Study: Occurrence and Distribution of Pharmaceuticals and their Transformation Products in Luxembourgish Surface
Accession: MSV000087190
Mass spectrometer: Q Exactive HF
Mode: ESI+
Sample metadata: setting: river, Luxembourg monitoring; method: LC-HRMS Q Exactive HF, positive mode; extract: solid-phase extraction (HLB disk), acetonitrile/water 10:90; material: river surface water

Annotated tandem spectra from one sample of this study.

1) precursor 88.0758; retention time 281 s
1. (53.0025,1%)
2. (53.0388,1%)
3. (56.0498,3%) [C3H6N+ (CH4O lost)]
4. (58.0654,2%) [C3H8N+ (CH2O lost)]
5. (59.9905,1%)
6. (60.0446,1%) [C2H6NO+ (C2H4 lost)]
7. (60.0810,5%) [C3H10N+ (CO lost)]
8. (61.0109,1%)
9. (68.0496,1%)
10. (70.0653,25%) [C4H8N+ (H2O lost)]
11. (71.0129,1%)
12. (71.0493,4%) [C4H7O+ (NH3 lost)]
13. (71.0856,1%)
14. (72.9982,4%)
15. (88.0759,100%) [C4H10NO+ precursor]
Which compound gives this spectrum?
C4H10NO+; most likely C4H9NO as [M+H]+. No structure assigned.
Chance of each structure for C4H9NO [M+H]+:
0.07 3-iminobutan-2-ol, CC(=N)C(C)O
0.07 4-iminobutan-2-ol, CC(O)CC=N
0.05 4-iminobutan-1-ol, N=CCCCO
0.81 other

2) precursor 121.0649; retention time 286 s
1. (53.0389,4%) [C4H5+ (C4H4O lost)]
2. (58.9428,2%)
3. (65.0388,5%) [C5H5+ (C3H4O lost)]
4. (75.9454,2%)
5. (77.0387,2%)
6. (78.9972,1%)
7. (79.0544,9%) [C6H7+ (C2H2O lost)]
8. (84.9599,8%)
9. (91.0544,21%) [C7H7+ (CH2O lost)]
10. (91.9405,2%)
11. (93.0337,2%) [C6H5O+ (C2H4 lost)]
12. (93.0701,48%) [C7H9+ (CO lost)]
13. (95.0493,19%) [C6H7O+ (C2H2 lost)]
14. (97.0078,7%)
15. (103.0545,21%) [C8H7+ (H2O lost)]
16. (104.9483,11%)
17. (105.0450,9%)
18. (105.0702,12%)
19. (106.9640,7%)
20. (111.0235,7%)
21. (119.0857,2%)
22. (121.0650,100%) [C8H9O+ precursor]
Annotation?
Ion formula C8H9O+; adduct and structure open.

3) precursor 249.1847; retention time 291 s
1. (59.0494,9%) [C3H7O+]
2. (86.0602,5%)
3. (99.0808,7%) [C6H11O+]
4. (121.1015,5%) [C9H13+]
5. (133.1014,11%) [C10H13+]
6. (147.1172,8%) [C11H15+]
7. (151.1123,8%) [C10H15O+ (C6H10O lost)]
8. (161.0964,41%) [C11H13O+ (C5H12O lost)]
9. (165.1279,11%) [C11H17O+ (C5H8O lost)]
10. (173.1331,6%) [C13H17+ (C3H8O2 lost)]
11. (175.1121,7%) [C12H15O+ (C4H10O lost)]
12. (187.1485,5%) [C14H19+ (C2H6O2 lost)]
13. (189.1278,10%) [C13H17O+ (C3H8O lost)]
14. (189.1642,12%) [C14H21+ (C2H4O2 lost)]
15. (191.1434,12%) [C13H19O+ (C3H6O lost)]
16. (205.1595,6%) [C14H21O+ (C2H4O lost)]
17. (213.1643,7%) [C16H21+ (2 H2O lost)]
18. (231.1136,9%)
19. (231.1389,5%)
20. (231.1747,100%) [C16H23O+ (H2O lost)]
21. (235.0119,5%)
22. (249.1849,55%) [C16H25O2+ precursor]
Which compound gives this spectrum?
Ion formula C16H25O2+; adduct and structure open.

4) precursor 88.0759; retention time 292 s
1. (56.0498,2%) [C3H6N+ (CH4O lost)]
2. (58.0654,3%) [C3H8N+ (CH2O lost)]
3. (60.0447,1%)
4. (60.0811,4%) [C3H10N+ (CO lost)]
5. (68.0497,1%)
6. (70.0653,29%) [C4H8N+ (H2O lost)]
7. (71.0130,1%)
8. (71.0493,2%) [C4H7O+ (NH3 lost)]
9. (72.9982,4%)
10. (88.0759,100%) [C4H10NO+ precursor]
What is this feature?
Ion formula C4H10NO+; adduct and structure open.

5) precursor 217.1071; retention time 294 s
1. (55.0545,4%)
2. (83.0493,7%) [C5H7O+]
3. (83.0856,5%) [C6H11+]
4. (85.0648,5%) [C5H9O+]
5. (87.0441,3%)
6. (89.0234,4%) [C3H5O3+]
7. (89.0598,3%)
8. (101.0599,4%) [C5H9O2+]
9. (111.0442,26%) [C6H7O2+]
10. (127.0754,4%) [C7H11O2+ (C3H6O3 lost)]
11. (129.0548,9%) [C6H9O3+ (C4H8O2 lost)]
12. (144.9978,3%)
13. (155.0705,100%) [C8H11O3+ (C2H6O2 lost)]
14. (157.0181,8%)
15. (161.0964,3%)
16. (171.1169,3%)
17. (173.0811,24%) [C8H13O4+ (C2H4O lost)]
18. (188.9248,4%)
19. (199.0765,2%)
20. (199.0970,5%) [C10H15O4+ (H2O lost)]
21. (199.1120,3%)
22. (217.1067,75%) [C10H17O5+ precursor]
Identity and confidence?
Ion formula C10H17O5+; adduct and structure open.

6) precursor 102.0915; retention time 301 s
1. (56.0498,3%) [C3H6N+ (C2H6O lost)]
2. (57.0338,1%) [C3H5O+ (C2H7N lost)]
3. (57.0702,2%) [C4H9+ (CH3NO lost)]
4. (58.0654,19%) [C3H8N+ (C2H4O lost)]
5. (60.0447,1%)
6. (72.0810,1%) [C4H10N+ (CH2O lost)]
7. (74.0238,4%)
8. (74.0602,8%) [C3H8NO+ (C2H4 lost)]
9. (74.0965,3%) [C4H12N+ (CO lost)]
10. (84.0446,2%)
11. (84.0810,2%) [C5H10N+ (H2O lost)]
12. (85.0286,7%)
13. (102.0916,100%) [C5H12NO+ precursor]
Which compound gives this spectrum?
Ion formula C5H12NO+; adduct and structure open.

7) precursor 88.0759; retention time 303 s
1. (56.0498,3%) [C3H6N+ (CH4O lost)]
2. (58.0654,2%) [C3H8N+ (CH2O lost)]
3. (60.0447,1%)
4. (60.0811,5%) [C3H10N+ (CO lost)]
5. (68.0497,1%)
6. (70.0653,28%) [C4H8N+ (H2O lost)]
7. (71.0130,1%)
8. (71.0493,2%) [C4H7O+ (NH3 lost)]
9. (72.9982,4%)
10. (88.0759,100%) [C4H10NO+ precursor]
Identity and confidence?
Ion formula C4H10NO+; adduct and structure open.

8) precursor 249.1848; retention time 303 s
1. (59.0494,7%) [C3H7O+]
2. (99.0805,7%) [C6H11O+]
3. (119.0855,5%) [C9H11+]
4. (121.1011,8%) [C9H13+]
5. (133.1015,13%) [C10H13+]
6. (147.1169,7%) [C11H15+]
7. (151.1119,7%) [C10H15O+ (C6H10O lost)]
8. (161.0964,41%) [C11H13O+ (C5H12O lost)]
9. (161.1326,6%) [C12H17+ (C4H8O2 lost)]
10. (165.1276,14%) [C11H17O+ (C5H8O lost)]
11. (173.1326,7%) [C13H17+ (C3H8O2 lost)]
12. (175.1120,9%) [C12H15O+ (C4H10O lost)]
13. (175.1481,5%) [C13H19+ (C3H6O2 lost)]
14. (187.1480,6%) [C14H19+ (C2H6O2 lost)]
15. (189.1279,11%) [C13H17O+ (C3H8O lost)]
16. (189.1642,14%) [C14H21+ (C2H4O2 lost)]
17. (191.1433,15%) [C13H19O+ (C3H6O lost)]
18. (205.0007,5%)
19. (205.1589,6%) [C14H21O+ (C2H4O lost)]
20. (213.1637,7%) [C16H21+ (2 H2O lost)]
21. (231.1747,100%) [C16H23O+ (H2O lost)]
22. (249.1846,69%) [C16H25O2+ precursor]
What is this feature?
C16H25O2+; most likely C16H24O2 as [M+H]+. No structure assigned.

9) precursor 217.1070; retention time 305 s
1. (55.0546,4%)
2. (83.0491,6%) [C5H7O+]
3. (83.0858,6%) [C6H11+]
4. (85.0649,5%) [C5H9O+]
5. (87.0444,4%)
6. (89.0235,3%)
7. (89.0599,4%) [C4H9O2+]
8. (101.0600,4%)
9. (111.0443,25%) [C6H7O2+]
10. (111.0806,2%)
11. (127.0757,4%)
12. (129.0547,7%) [C6H9O3+ (C4H8O2 lost)]
13. (155.0705,100%) [C8H11O3+ (C2H6O2 lost)]
14. (157.0182,5%)
15. (161.0965,3%)
16. (170.9769,3%)
17. (171.1171,2%)
18. (173.0811,26%) [C8H13O4+ (C2H4O lost)]
19. (189.1277,2%)
20. (199.0970,6%) [C10H15O4+ (H2O lost)]
21. (199.1124,3%)
22. (217.1072,69%) [C10H17O5+ precursor]
Best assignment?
Ion formula C10H17O5+; adduct and structure open.

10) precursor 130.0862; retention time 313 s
1. (51.0049,4%)
2. (54.9929,5%)
3. (56.0497,6%) [C3H6N+ (C3H6O2 lost)]
4. (57.0702,10%) [C4H9+ (C2H3NO2 lost)]
5. (60.0558,6%)
6. (69.0701,10%) [C5H9+ (CH3NO2 lost)]
7. (70.0652,12%) [C4H8N+ (C2H4O2 lost)]
8. (71.0494,5%) [C4H7O+ (C2H5NO lost)]
9. (74.0601,6%) [C3H8NO+ (C3H4O lost)]
10. (83.0856,6%)
11. (84.0444,36%) [C4H6NO+ (C2H6O lost)]
12. (84.0810,19%) [C5H10N+ (CH2O2 lost)]
13. (86.0061,8%)
14. (88.0758,55%) [C4H10NO+ (C2H2O lost)]
15. (98.0603,10%) [C5H8NO+ (CH4O lost)]
16. (102.0917,10%) [C5H12NO+ (CO lost)]
17. (112.0760,25%) [C6H10NO+ (H2O lost)]
18. (113.0600,11%) [C6H9O2+ (NH3 lost)]
19. (130.0865,100%) [C6H12NO2+ precursor]
Best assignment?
Ion formula C6H12NO2+; adduct and structure open.

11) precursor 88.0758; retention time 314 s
1. (56.0498,4%) [C3H6N+ (CH4O lost)]
2. (58.0654,2%) [C3H8N+ (CH2O lost)]
3. (60.0447,1%)
4. (60.0811,5%) [C3H10N+ (CO lost)]
5. (68.0497,1%)
6. (70.0653,25%) [C4H8N+ (H2O lost)]
7. (71.0129,1%)
8. (71.0493,2%) [C4H7O+ (NH3 lost)]
9. (72.9982,5%)
10. (88.0759,100%) [C4H10NO+ precursor]
Best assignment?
Ion formula C4H10NO+; adduct and structure open.

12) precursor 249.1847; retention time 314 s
1. (59.0494,7%) [C3H7O+]
2. (99.0806,9%) [C6H11O+]
3. (109.1013,6%) [C8H13+]
4. (119.0858,6%) [C9H11+]
5. (121.1012,8%) [C9H13+]
6. (133.1013,13%) [C10H13+]
7. (147.1168,7%) [C11H15+]
8. (151.1116,7%) [C10H15O+ (C6H10O lost)]
9. (161.0963,41%) [C11H13O+ (C5H12O lost)]
10. (165.1275,10%) [C11H17O+ (C5H8O lost)]
11. (167.1064,7%) [C10H15O2+ (C6H10 lost)]
12. (175.1119,10%) [C12H15O+ (C4H10O lost)]
13. (175.1482,6%) [C13H19+ (C3H6O2 lost)]
14. (189.1277,12%) [C13H17O+ (C3H8O lost)]
15. (189.1641,15%) [C14H21+ (C2H4O2 lost)]
16. (191.1432,13%) [C13H19O+ (C3H6O lost)]
17. (205.1588,6%) [C14H21O+ (C2H4O lost)]
18. (207.1745,6%) [C14H23O+ (C2H2O lost)]
19. (213.1635,8%) [C16H21+ (2 H2O lost)]
20. (231.1377,7%)
21. (231.1746,100%) [C16H23O+ (H2O lost)]
22. (249.1847,76%) [C16H25O2+ precursor]
Which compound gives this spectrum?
C16H25O2+; most likely C16H24O2 as [M+H]+. No structure assigned.

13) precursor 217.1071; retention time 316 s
1. (55.0546,3%)
2. (83.0495,6%) [C5H7O+]
3. (83.0857,5%) [C6H11+]
4. (85.0650,6%) [C5H9O+]
5. (87.0442,3%)
6. (89.0235,3%)
7. (89.0598,3%)
8. (101.0600,4%)
9. (111.0443,25%) [C6H7O2+]
10. (111.0806,2%)
11. (127.0756,4%)
12. (129.0548,8%) [C6H9O3+ (C4H8O2 lost)]
13. (144.9977,2%)
14. (155.0706,100%) [C8H11O3+ (C2H6O2 lost)]
15. (157.0182,4%)
16. (157.1013,2%)
17. (171.1173,2%)
18. (173.0813,26%) [C8H13O4+ (C2H4O lost)]
19. (188.9249,2%)
20. (199.0968,4%) [C10H15O4+ (H2O lost)]
21. (199.1121,2%)
22. (217.1068,67%) [C10H17O5+ precursor]
Best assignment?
Ion formula C10H17O5+; adduct and structure open.

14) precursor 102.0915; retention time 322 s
1. (56.0497,2%) [C3H6N+ (C2H6O lost)]
2. (57.0338,1%) [C3H5O+ (C2H7N lost)]
3. (57.0702,2%) [C4H9+ (CH3NO lost)]
4. (58.0654,19%) [C3H8N+ (C2H4O lost)]
5. (60.0447,1%)
6. (72.0808,1%) [C4H10N+ (CH2O lost)]
7. (74.0238,3%)
8. (74.0602,7%) [C3H8NO+ (C2H4 lost)]
9. (74.0966,2%) [C4H12N+ (CO lost)]
10. (84.0446,1%)
11. (84.0809,2%) [C5H10N+ (H2O lost)]
12. (85.0286,6%)
13. (102.0916,100%) [C5H12NO+ precursor]
Identity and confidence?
Ion formula C5H12NO+; adduct and structure open.

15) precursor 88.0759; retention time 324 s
1. (56.0498,4%) [C3H6N+ (CH4O lost)]
2. (58.0654,3%) [C3H8N+ (CH2O lost)]
3. (60.0447,1%) [C2H6NO+ (C2H4 lost)]
4. (60.0811,5%) [C3H10N+ (CO lost)]
5. (70.0653,27%) [C4H8N+ (H2O lost)]
6. (71.0494,2%) [C4H7O+ (NH3 lost)]
7. (72.9982,5%)
8. (88.0759,100%) [C4H10NO+ precursor]
Best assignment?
Ion formula C4H10NO+; adduct and structure open.

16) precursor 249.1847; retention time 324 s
1. (59.0494,5%) [C3H7O+]
2. (85.0648,5%) [C5H9O+]
3. (95.0856,5%) [C7H11+]
4. (99.0805,7%) [C6H11O+]
5. (119.0856,6%) [C9H11+]
6. (121.1012,8%) [C9H13+]
7. (133.1012,9%) [C10H13+]
8. (147.1169,9%) [C11H15+]
9. (151.1117,6%) [C10H15O+ (C6H10O lost)]
10. (161.0963,40%) [C11H13O+ (C5H12O lost)]
11. (165.1275,14%) [C11H17O+ (C5H8O lost)]
12. (173.1327,6%) [C13H17+ (C3H8O2 lost)]
13. (175.1119,6%) [C12H15O+ (C4H10O lost)]
14. (175.1481,5%) [C13H19+ (C3H6O2 lost)]
15. (189.1275,9%) [C13H17O+ (C3H8O lost)]
16. (189.1643,14%) [C14H21+ (C2H4O2 lost)]
17. (191.1431,7%) [C13H19O+ (C3H6O lost)]
18. (205.1591,7%) [C14H21O+ (C2H4O lost)]
19. (213.1638,8%) [C16H21+ (2 H2O lost)]
20. (231.1381,6%)
21. (231.1747,100%) [C16H23O+ (H2O lost)]
22. (249.1846,68%) [C16H25O2+ precursor]
Identity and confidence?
C16H25O2+; most likely C16H24O2 as [M+H]+. No structure assigned.

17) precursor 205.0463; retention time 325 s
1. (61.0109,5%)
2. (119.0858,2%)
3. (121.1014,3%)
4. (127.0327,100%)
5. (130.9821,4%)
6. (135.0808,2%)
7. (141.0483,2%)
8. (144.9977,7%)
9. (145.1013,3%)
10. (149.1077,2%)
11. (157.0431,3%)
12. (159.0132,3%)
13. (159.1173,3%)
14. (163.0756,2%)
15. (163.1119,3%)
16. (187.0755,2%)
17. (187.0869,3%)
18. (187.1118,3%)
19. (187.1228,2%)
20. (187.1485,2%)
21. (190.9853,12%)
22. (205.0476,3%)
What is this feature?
Unassigned.

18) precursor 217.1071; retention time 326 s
1. (55.0545,3%)
2. (83.0492,7%) [C5H7O+]
3. (83.0857,6%) [C6H11+]
4. (85.0649,5%) [C5H9O+]
5. (87.0442,3%)
6. (89.0235,3%)
7. (89.0599,3%)
8. (101.0599,5%) [C5H9O2+]
9. (111.0442,24%) [C6H7O2+]
10. (111.0807,3%)
11. (127.0756,4%)
12. (129.0548,7%) [C6H9O3+ (C4H8O2 lost)]
13. (155.0705,100%) [C8H11O3+ (C2H6O2 lost)]
14. (157.0179,5%)
15. (171.1171,3%)
16. (173.0811,27%) [C8H13O4+ (C2H4O lost)]
17. (175.0869,6%)
18. (189.1278,3%)
19. (199.0968,5%) [C10H15O4+ (H2O lost)]
20. (199.1122,2%)
21. (200.0821,17%)
22. (217.1072,66%) [C10H17O5+ precursor]
Which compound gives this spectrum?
Ion formula C10H17O5+; adduct and structure open.

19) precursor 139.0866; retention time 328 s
1. (55.0546,1%) [C4H7+ (C3H4N2O lost)]
2. (67.0544,2%) [C5H7+ (C2H4N2O lost)]
3. (69.0337,7%) [C4H5O+ (C3H6N2 lost)]
4. (69.0449,2%) [C3H5N2+ (C4H6O lost)]
5. (79.0544,1%) [C6H7+ (CH4N2O lost)]
6. (83.0493,2%) [C5H7O+ (C2H4N2 lost)]
7. (93.0701,3%)
8. (94.0653,3%) [C6H8N+ (CH3NO lost)]
9. (95.0492,3%) [C6H7O+ (CH4N2 lost)]
10. (95.0856,2%)
11. (97.0650,4%) [C6H9O+ (CH2N2 lost)]
12. (97.0762,2%) [C5H9N2+ (C2H2O lost)]
13. (98.0967,1%)
14. (111.0443,1%)
15. (111.0806,2%)
16. (121.0286,1%)
17. (121.0397,2%)
18. (121.0649,1%)
19. (121.1013,2%)
20. (122.0603,19%) [C7H8NO+ (NH3 lost)]
21. (124.0635,3%)
22. (139.0868,100%) [C7H11N2O+ precursor]
Best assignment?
Ion formula C7H11N2O+; adduct and structure open.

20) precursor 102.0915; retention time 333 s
1. (56.0498,2%) [C3H6N+ (C2H6O lost)]
2. (57.0338,1%)
3. (57.0702,2%) [C4H9+ (CH3NO lost)]
4. (58.0654,18%) [C3H8N+ (C2H4O lost)]
5. (60.0447,1%)
6. (72.0808,1%) [C4H10N+ (CH2O lost)]
7. (74.0238,3%)
8. (74.0602,6%) [C3H8NO+ (C2H4 lost)]
9. (74.0966,2%) [C4H12N+ (CO lost)]
10. (84.0445,1%)
11. (84.0810,2%) [C5H10N+ (H2O lost)]
12. (85.0286,4%)
13. (85.0649,1%)
14. (102.0916,100%) [C5H12NO+ precursor]
Annotation?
Ion formula C5H12NO+; adduct and structure open.
